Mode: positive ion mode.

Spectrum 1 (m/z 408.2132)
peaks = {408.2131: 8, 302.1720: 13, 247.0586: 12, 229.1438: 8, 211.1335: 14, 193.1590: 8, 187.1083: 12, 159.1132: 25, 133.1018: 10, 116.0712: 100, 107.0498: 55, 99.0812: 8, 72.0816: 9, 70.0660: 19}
C20H30N3O6+; most likely C20H29N3O6 as [M+H]+. No structure assigned. Likely class: Carboxylic acids and derivatives. (p = 0.94). tR 8.2 min.
Peak formulas, by exact mass: 408.2131 C20H30N3O6+ precursor; 302.1720 C13H24N3O5+ (C7H6O lost); 229.1438 C12H21O4+ (C8H9N3O2 lost); 211.1335 C12H19O3+ (C8H11N3O3 lost); 193.1590 C13H21O+; 187.1083 C8H15N2O3+; 159.1132 C7H15N2O2+; 133.1018 C10H13+; 116.0712 C5H10NO2+; 107.0498 C7H7O+; 99.0812 C6H11O+; 72.0816 C4H10N+; 70.0660 C4H8N+

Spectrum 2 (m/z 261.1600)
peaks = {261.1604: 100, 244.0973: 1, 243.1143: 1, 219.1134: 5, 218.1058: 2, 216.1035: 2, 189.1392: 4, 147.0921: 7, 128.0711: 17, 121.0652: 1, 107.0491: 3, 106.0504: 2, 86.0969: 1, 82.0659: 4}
Composition C15H21N2O2+; not identified further. (p = 0.97). tR 8.2 min.
Peak formulas, by exact mass: 261.1604 C15H21N2O2+ precursor; 219.1134 C12H15N2O2+ (C3H6 lost); 216.1035 C13H14NO2+ (C2H7N lost); 189.1392 C12H17N2+ (C3H4O2 lost); 147.0921 C9H11N2+ (C6H10O2 lost); 128.0711 C6H10NO2+ (C9H11N lost); 121.0652 C8H9O+ (C7H12N2O lost); 107.0491 C7H7O+ (C8H14N2O lost); 86.0969 C5H12N+ (C10H9NO2 lost); 82.0659 C5H8N+ (C10H13NO2 lost)

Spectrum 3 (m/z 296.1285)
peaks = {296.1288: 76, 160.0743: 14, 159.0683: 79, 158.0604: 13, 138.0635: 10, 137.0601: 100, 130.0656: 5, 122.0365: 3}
C18H18NO3+; most likely C18H17NO3 as [M+H]+. No structure assigned. (p = 0.99). tR 8.2 min.
Peak formulas, by exact mass: 296.1288 C18H18NO3+ precursor; 159.0683 C10H9NO+•; 158.0604 C10H8NO+ (C8H10O2 lost); 137.0601 C8H9O2+ (C10H9NO lost); 130.0656 C9H8N+ (C9H10O3 lost)

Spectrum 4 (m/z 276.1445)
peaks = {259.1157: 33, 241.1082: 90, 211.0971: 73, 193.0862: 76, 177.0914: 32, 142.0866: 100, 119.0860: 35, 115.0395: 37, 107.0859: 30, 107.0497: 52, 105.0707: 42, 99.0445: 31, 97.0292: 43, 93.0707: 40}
Composition C12H22NO6+; not identified further. (p = 0.94). tR 8.2 min.
Peak formulas, by exact mass: 241.1082 C12H17O5+ (H2O + NH3 lost); 211.0971 C11H15O4+ (CH7NO2 lost); 193.0862 C11H13O3+ (CH9NO3 lost); 177.0914 C11H13O2+ (CH9NO4 lost); 119.0860 C9H11+ (C3H11NO6 lost); 115.0395 C5H7O3+ (C7H15NO3 lost); 107.0859 C8H11+ (C4H11NO6 lost); 107.0497 C7H7O+ (C5H15NO5 lost); 105.0707 C8H9+ (C4H13NO6 lost); 99.0445 C5H7O2+ (C7H15NO4 lost); 97.0292 C5H5O2+ (C7H17NO4 lost); 93.0707 C7H9+ (C5H13NO6 lost)

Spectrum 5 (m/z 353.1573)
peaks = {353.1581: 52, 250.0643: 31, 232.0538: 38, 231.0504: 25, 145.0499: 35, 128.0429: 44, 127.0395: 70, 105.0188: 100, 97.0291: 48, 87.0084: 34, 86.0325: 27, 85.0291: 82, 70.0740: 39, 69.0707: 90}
Composition C16H26NaO7+; not identified further. This ion alone may not settle the call. (p = 0.97). tR 8.2 min.
Peak formulas, by exact mass: 353.1581 C16H26NaO7+ precursor; 231.0504 C9H11O7+ (C7H15Na lost); 145.0499 C6H9O4+; 127.0395 C6H7O3+; 105.0188 C3H5O4+; 97.0291 C5H5O2+; 87.0084 C3H3O3+; 85.0291 C4H5O2+; 69.0707 C5H9+

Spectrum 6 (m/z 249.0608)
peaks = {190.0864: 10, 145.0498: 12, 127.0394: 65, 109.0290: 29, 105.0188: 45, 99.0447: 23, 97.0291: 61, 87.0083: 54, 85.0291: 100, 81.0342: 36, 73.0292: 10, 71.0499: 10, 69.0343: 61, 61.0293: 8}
Composition C9H13O8+; not identified further. (p = 1.00). tR 8.3 min.
Peak formulas, by exact mass: 145.0498 C6H9O4+ (C3H4O4 lost); 127.0394 C6H7O3+ (C3H6O5 lost); 109.0290 C6H5O2+ (C3H8O6 lost); 105.0188 C3H5O4+ (C6H8O4 lost); 99.0447 C5H7O2+ (C4H6O6 lost); 97.0291 C5H5O2+ (C4H8O6 lost); 87.0083 C3H3O3+ (C6H10O5 lost); 85.0291 C4H5O2+ (C5H8O6 lost); 81.0342 C5H5O+ (C4H8O7 lost); 73.0292 C3H5O2+ (C6H8O6 lost); 71.0499 C4H7O+ (C5H6O7 lost); 69.0343 C4H5O+ (C5H8O7 lost); 61.0293 C2H5O2+ (C7H8O6 lost)

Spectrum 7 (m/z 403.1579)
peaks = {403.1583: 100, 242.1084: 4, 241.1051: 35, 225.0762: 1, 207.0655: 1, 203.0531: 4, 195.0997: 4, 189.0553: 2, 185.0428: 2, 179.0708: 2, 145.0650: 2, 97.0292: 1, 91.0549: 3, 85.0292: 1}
C16H28NaO10+; most likely C16H28O10 as [M+Na]+. No structure assigned. (p = 0.99). tR 8.3 min.
Peak formulas, by exact mass: 403.1583 C16H28NaO10+ precursor; 241.1051 C10H18NaO5+ (C6H10O5 lost); 203.0531 C6H12NaO6+; 195.0997 C9H16NaO3+; 189.0553 C11H9O3+; 185.0428 C6H10NaO5+; 179.0708 C10H11O3+; 145.0650 C10H9O+; 91.0549 C7H7+

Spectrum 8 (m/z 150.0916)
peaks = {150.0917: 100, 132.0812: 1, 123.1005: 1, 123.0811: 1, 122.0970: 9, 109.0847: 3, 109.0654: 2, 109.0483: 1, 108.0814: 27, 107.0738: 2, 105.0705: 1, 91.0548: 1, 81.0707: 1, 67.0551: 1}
Composition C9H12NO+; not identified further. (p = 1.00). tR 8.3 min.
Peak formulas, by exact mass: 150.0917 C9H12NO+ precursor; 122.0970 C8H12N+ (CO lost); 109.0654 C7H9O+ (C2H3N lost); 108.0814 C7H10N+ (C2H2O lost); 105.0705 C8H9+ (CH3NO lost); 81.0707 C6H9+ (C3H3NO lost); 67.0551 C5H7+ (C4H5NO lost)

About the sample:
Organism: Cyrtopodium glutiniferum
Mass spectrometer: Q Exactive Plus
Preparation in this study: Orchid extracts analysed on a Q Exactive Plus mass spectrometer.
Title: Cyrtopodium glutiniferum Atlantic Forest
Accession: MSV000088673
